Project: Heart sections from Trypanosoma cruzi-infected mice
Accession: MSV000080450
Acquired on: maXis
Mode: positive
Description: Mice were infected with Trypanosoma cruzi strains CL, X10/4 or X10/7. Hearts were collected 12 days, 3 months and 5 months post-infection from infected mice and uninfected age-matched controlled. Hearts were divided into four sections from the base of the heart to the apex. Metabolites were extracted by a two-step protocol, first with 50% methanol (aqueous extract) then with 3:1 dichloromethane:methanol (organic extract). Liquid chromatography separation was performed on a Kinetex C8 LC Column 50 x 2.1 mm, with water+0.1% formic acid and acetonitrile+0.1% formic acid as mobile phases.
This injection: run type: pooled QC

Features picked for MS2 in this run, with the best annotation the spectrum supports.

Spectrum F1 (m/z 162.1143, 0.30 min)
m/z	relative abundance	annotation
85.030	28	C4H5O2+
102.093	23
103.041	37	C4H7O3+
121.049	2
162.114	100	precursor
Annotation: Ion formula C7H16NO3+; adduct and structure open. Estimated probability 1.00.

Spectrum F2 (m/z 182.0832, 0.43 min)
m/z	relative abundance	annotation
91.057	100
92.061	3
95.051	35	C6H7O+ (piece *c1ccc(O)cc1)
98.984	5
103.056	6	C8H7+
103.976	3
105.048	4
106.069	3
107.051	12
109.067	15	C7H9O+ (piece *Cc1ccc(O)cc1)
119.051	52	C8H7O+
120.054	6
123.047	53
124.050	6
135.117	3
136.077	92	C8H10NO+ tyrosine immonium
137.086	3
147.047	7
165.057	10
Annotation: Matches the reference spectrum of Tyrosine. Formula C9H11NO3, ion [M+H]+, structure OC(=O)C(N)Cc1ccc(O)cc1.

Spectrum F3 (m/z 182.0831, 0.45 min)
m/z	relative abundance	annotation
79.056	4
91.056	100
92.058	7
95.052	47
105.047	15
107.050	4
118.067	4
119.051	40
120.060	5
123.045	58	C7H7O2+
124.049	4
136.078	63	C8H10NO+ tyrosine immonium
137.081	9
147.045	8	C9H7O2+
165.057	10	C9H9O3+
Annotation: C9H11NO3, seen as [M+H]+. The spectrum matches Tyrosine, NC(Cc1ccc(O)cc1)C(=O)O (MSI level 2).

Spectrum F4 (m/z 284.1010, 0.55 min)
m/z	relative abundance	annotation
84.044	4
110.037	23
128.046	8	C4H6N3O2+
135.032	24
136.035	4
152.058	100
153.044	30
227.116	3
Annotation: C10H14N5O5+; most likely C10H13N5O5 as [M+H]+. No structure assigned. Estimated probability 0.97.
Chance of each structure for C10H13N5O5 [M+H]+: 0.42 Guanosine, Nc1nc2c(ncn2C2OC(CO)C(O)C2O)c(=O)[nH]1 | 0.58 not listed

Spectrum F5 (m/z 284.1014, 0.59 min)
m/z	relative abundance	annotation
84.083	3
110.037	19
135.031	25	C5H3N4O+
152.058	100
153.044	38
154.045	4
Annotation: C10H14N5O5+; most likely C10H13N5O5 as [M+H]+. No structure assigned. Estimated probability 0.97.
Chance of each structure for C10H13N5O5 [M+H]+: 0.42 Guanosine, Nc1nc2c(ncn2C2OC(CO)C(O)C2O)c(=O)[nH]1 | 0.58 not listed

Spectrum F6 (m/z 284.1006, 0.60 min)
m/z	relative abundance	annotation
110.035	12	C4H4N3O+
128.049	3
135.032	28
152.059	100
153.042	45
Annotation: C10H14N5O5+; most likely C10H13N5O5 as [M+H]+. No structure assigned. Estimated probability 0.98.
Chance of each structure for C10H13N5O5 [M+H]+: 0.43 Guanosine, Nc1nc2c(ncn2C2OC(CO)C(O)C2O)c(=O)[nH]1 | 0.57 not listed

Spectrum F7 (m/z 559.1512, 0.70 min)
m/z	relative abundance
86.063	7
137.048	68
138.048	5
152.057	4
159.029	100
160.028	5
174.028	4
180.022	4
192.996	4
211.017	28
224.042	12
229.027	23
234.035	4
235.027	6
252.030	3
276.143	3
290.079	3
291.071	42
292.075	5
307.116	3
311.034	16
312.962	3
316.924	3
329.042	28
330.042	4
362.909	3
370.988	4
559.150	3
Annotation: Ion formula C20H24N8NaO10+; adduct and structure open. Estimated probability 0.99.
Chance of each structure for C10H12N4O5 [2M+Na]+: 0.30 Inosine, O=c1nc[nH]c2c1ncn2C1OC(CO)C(O)C1O | 0.70 not listed

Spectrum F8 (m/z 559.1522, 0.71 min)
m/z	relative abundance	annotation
76.023	7
86.099	5
102.007	8	C3HN3Na+
110.040	5
128.991	6
137.048	100
138.046	8
159.029	84
160.034	18
171.082	7
172.070	6
174.030	7
187.028	5
191.066	6
193.005	13	C2H6N2NaO7+
209.133	6
209.962	6
211.012	26
229.023	22
245.191	6
262.986	5
291.071	35
292.078	13
311.032	24
311.976	5
329.043	42
331.135	6
356.085	7
Annotation: Ion formula C20H24N8NaO10+; adduct and structure open. Estimated probability 0.99.
Chance of each structure for C10H12N4O5 [2M+Na]+: 0.30 Inosine, O=c1nc[nH]c2c1ncn2C1OC(CO)C(O)C1O | 0.70 not listed

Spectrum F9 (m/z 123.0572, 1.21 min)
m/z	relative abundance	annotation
78.035	13	C5H4N+
80.051	74
81.056	3
96.046	22	C5H6NO+
104.054	3
105.045	3
123.058	100
Annotation: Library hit: Nicotinamide; C6H6N2O; [M+H]+; c1cncc(C(=N)O)c1. The isomer Isonicotinamide (NC(=O)c1ccncc1) fits about as well.

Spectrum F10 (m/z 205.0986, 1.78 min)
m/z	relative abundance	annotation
91.056	17	C7H7+
113.061	3
114.970	3
115.055	26	C9H7+
116.050	3
117.063	9
118.067	100	C8H8N+ (piece *c1c[nH]c2ccccc12)
119.072	18
130.066	17	C9H8N+ indolylmethyl (quinolinium)
131.072	5
131.955	4
132.082	20	C9H10N+ (piece *Cc1c[nH]c2ccccc12)
140.049	5
142.068	19
143.073	20
144.083	47
146.062	58	C9H8NO+
158.059	3
159.097	7
160.081	3
163.976	5
165.005	3
170.062	26	C11H8NO+
183.923	4
188.073	38
Annotation: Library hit: Tryptophan; C11H12N2O2; [M+H]+; NC(Cc1c[nH]c2ccccc12)C(=O)O. A positional isomer or stereoisomer could give the same spectrum.

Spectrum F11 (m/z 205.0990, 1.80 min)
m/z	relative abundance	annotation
74.974	7
91.058	11
95.088	4
103.056	5
115.055	8	C9H7+
115.978	4
117.065	22	C4H9N2O2+
118.067	100	C8H8N+ (piece *c1c[nH]c2ccccc12)
118.946	9
119.069	5
125.959	3
126.066	4
130.036	9
130.069	13
132.081	37	C9H10N+ (piece *Cc1c[nH]c2ccccc12)
142.066	19	C10H8N+
143.074	51
144.056	7
144.083	22	C10H10N+
146.062	71	C9H8NO+
146.086	4
147.065	4
152.116	5
157.085	5
159.088	6
170.063	22
181.953	4
188.072	53	C11H10NO2+
Annotation: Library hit: Tryptophan; C11H12N2O2; [M+H]+; NC(Cc1c[nH]c2ccccc12)C(=O)O.

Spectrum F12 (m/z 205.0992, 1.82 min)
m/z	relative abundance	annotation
84.047	4
91.055	14	C7H7+
114.971	3
115.055	21	C9H7+
116.058	3
117.058	19
118.066	100	C8H8N+
118.944	8
119.069	15
125.961	4
128.053	4
130.066	17	C9H8N+
132.083	16	C9H10N+
136.952	3
142.066	32	C10H8N+
143.074	58
144.052	4
144.082	28	C10H10N+
145.086	6
146.060	62	C9H8NO+
147.064	8
153.961	4
155.061	8	C10H7N2+
158.055	5
159.094	14	C10H11N2+
160.077	5	C10H10NO+
170.063	17
188.072	45	C11H10NO2+
Annotation: Ion formula C11H13N2O2+; adduct and structure open. Estimated probability 0.92.
Chance of each structure for C11H12N2O2 [M+H]+: 0.23 Tryptophan, NC(Cc1c[nH]c2ccccc12)C(=O)O | 0.77 not listed

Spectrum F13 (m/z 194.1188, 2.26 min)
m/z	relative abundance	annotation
79.056	7	C6H7+
95.049	5	C6H7O+
100.994	12
103.947	7
105.046	8
107.051	27	C7H7O+
108.961	7
135.045	100	C8H7O2+
135.080	9	C9H11O+
136.930	4
151.027	6
167.005	9
169.962	8
176.107	8	C11H14NO+
182.995	5
194.116	27	precursor
Annotation: Ion formula C11H16NO2+; adduct and structure open. Estimated probability 0.99.

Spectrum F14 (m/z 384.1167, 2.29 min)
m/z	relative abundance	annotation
84.047	3
84.084	3
99.010	3
119.038	3
121.055	7
129.107	3
135.069	7
136.064	40
137.049	9
148.063	19	C6H6N5+
160.065	4
162.080	70
163.082	5
188.059	43
192.052	33
193.057	4
206.069	10
234.063	15
252.075	100	C9H10N5O4+ (piece *n1cnc2c(NC(CC(=O)O)C(=O)O)ncnc21)
253.076	4
384.117	10	precursor
Annotation: C14H17N5O8, seen as [M+H]+. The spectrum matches S-N6-succinyladenosine, O=C(O)CC(Nc1ncnc2c1ncn2C1OC(CO)C(O)C1O)C(=O)O (MSI level 2).

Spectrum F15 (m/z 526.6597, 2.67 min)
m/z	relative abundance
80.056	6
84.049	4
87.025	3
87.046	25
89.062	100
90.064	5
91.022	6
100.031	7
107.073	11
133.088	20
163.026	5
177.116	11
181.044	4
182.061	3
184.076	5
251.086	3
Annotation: No annotation.

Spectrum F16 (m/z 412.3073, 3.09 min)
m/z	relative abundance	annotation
79.058	17
83.053	4
85.030	100	C4H5O2+
86.032	15
91.056	15	C7H7+
93.073	11
96.045	5	C5H6NO+
98.026	4
108.089	5
109.033	5
118.981	4
123.065	5	C4H11O4+
123.079	4	C8H11O+
129.103	5
136.063	8
160.092	8
174.984	5
183.147	8
184.077	9	C12H10NO+
199.025	5
199.945	6
227.081	5
228.090	5
231.052	4
243.136	6
269.156	4
410.373	5
412.307	53	precursor
Annotation: Ion formula C23H42NO5+; adduct and structure open. Estimated probability 0.91.

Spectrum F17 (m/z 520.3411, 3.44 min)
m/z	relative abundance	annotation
81.072	6	C6H9+
84.083	3
86.099	64
98.985	11	H4O4P+
104.109	37	C5H14NO+
125.001	56	C2H6O4P+
184.075	100
185.081	9
520.339	19	precursor
Annotation: LPC 18:2, C26H50NO7P, [M+H]+; lysophosphatidylcholine by its class-specific fragments.

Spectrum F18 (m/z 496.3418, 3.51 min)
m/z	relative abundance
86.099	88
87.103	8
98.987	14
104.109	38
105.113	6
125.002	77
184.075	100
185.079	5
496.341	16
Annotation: Lipid LPC 16:0 (C24H51NO7P, [M]+), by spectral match. The spectrum gives chain length, not branching or attachment site.

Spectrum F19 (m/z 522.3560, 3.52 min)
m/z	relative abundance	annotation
86.098	47	C5H12N+
87.101	5
93.075	3
98.986	9	H4O4P+
104.108	17	C5H14NO+
125.003	54
184.076	100
185.081	10
Annotation: [M+H]+ of LPC 18:1, C26H52NO7P (rule-based lipid annotation). Double-bond position and branching are not determined.

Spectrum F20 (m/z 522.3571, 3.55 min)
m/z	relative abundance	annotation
86.098	42	C5H12N+
98.986	11
104.109	26
125.001	36	C2H6O4P+
184.075	100
185.077	11
522.355	21	precursor
Annotation: Ion formula C26H53NO7P+; adduct and structure open. Estimated probability 1.00.
